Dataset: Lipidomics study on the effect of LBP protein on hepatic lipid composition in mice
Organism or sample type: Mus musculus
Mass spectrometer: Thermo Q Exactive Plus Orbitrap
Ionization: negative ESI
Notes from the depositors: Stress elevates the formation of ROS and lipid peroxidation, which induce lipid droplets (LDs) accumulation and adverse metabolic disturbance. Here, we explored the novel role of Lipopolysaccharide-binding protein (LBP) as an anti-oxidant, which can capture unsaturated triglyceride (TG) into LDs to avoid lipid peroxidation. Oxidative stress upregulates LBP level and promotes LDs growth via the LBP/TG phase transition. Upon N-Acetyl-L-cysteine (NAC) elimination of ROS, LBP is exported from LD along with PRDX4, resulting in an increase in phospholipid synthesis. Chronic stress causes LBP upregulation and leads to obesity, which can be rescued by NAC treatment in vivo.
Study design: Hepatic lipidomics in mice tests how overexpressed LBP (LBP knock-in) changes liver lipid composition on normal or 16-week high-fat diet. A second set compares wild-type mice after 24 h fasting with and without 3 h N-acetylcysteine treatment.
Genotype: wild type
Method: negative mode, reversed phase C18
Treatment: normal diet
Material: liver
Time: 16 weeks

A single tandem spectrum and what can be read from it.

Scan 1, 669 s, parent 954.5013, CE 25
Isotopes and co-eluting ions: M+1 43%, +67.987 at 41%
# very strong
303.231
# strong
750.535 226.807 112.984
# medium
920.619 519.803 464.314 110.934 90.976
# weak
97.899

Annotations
1 (954.5013): Unknown.
